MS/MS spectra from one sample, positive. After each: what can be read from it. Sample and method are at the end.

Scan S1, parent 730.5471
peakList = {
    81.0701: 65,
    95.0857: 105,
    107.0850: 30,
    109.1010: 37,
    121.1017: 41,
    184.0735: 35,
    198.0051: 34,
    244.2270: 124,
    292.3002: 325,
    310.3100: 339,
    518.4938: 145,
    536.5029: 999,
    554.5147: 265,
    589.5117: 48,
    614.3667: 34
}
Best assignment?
C40H76NO10+; most likely C40H75NO10 as [M+H]+. No structure assigned. Class: Sphingolipids. (p = 0.97). Retention time: 533 s.
Peak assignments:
  554.5147 C34H68NO4+
  536.5029 C34H66NO3+
  518.4938 C34H64NO2+
  310.3100 C20H40NO+
  292.3002 C20H38N+
  244.2270 C14H30NO2+
  121.1017 C9H13+
  95.0857 C7H11+
  81.0701 C6H9+
Ranked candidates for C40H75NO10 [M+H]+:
  CCCCCCC=CCCCCCCCCCC(O)C(COC1OC(C(=O)O)C(O)C(O)C1O)NC(=O)C(O)CCCCCCCCCCCC (0.45)
  something else (0.55)

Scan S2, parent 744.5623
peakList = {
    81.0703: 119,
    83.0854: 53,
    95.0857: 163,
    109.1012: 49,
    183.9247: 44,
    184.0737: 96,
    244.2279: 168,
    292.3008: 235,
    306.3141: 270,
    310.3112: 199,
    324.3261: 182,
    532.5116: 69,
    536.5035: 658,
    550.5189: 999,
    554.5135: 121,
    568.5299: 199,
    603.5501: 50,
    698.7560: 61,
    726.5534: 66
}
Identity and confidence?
Composition C41H78NO10+; not identified further. Class: Sphingolipids. (p = 0.92). Retention time: 554 s.
Peak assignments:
  726.5534 C41H76NO9+ (H2O lost)
  568.5299 C35H70NO4+
  554.5135 C34H68NO4+
  550.5189 C35H68NO3+
  536.5035 C34H66NO3+
  324.3261 C21H42NO+
  310.3112 C20H40NO+
  292.3008 C20H38N+
  244.2279 C14H30NO2+
  109.1012 C8H13+
  95.0857 C7H11+
  83.0854 C6H11+
  81.0703 C6H9+

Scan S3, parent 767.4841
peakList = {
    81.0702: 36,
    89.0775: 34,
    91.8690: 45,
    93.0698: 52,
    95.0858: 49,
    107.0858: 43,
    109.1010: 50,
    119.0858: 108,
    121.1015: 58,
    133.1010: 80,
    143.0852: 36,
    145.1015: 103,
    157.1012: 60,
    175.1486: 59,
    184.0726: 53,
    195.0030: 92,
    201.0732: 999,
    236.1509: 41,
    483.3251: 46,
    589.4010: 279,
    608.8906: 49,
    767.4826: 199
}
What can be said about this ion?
C47H68NaO7+; most likely C47H68O7 as [M+Na]+. No structure assigned. (p = 0.91). Retention time: 454 s.
Peak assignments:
  767.4826 precursor
  589.4010 C40H54NaO2+
  201.0732 C7H14NaO5+
  175.1486 C13H19+
  157.1012 C12H13+
  145.1015 C11H13+
  133.1010 C10H13+
  121.1015 C9H13+
  119.0858 C9H11+
  109.1010 C8H13+
  107.0858 C8H11+
  95.0858 C7H11+
  93.0698 C7H9+

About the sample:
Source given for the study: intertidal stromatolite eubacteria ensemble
Acquired on: Q Exactive
Preparation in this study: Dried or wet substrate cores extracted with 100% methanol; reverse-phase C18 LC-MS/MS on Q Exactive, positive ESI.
Sample: extract: methanol (100%); material: stromatolite substrate core; setting: Lower of pool; method: C18 reverse phase, positive ESI, Q Exactive; core depth: bottom; time: day 1
Study: South African (Nov 2018) and San Diego (Jan 2019) stromatolites tissue/substrate only ESI+
MassIVE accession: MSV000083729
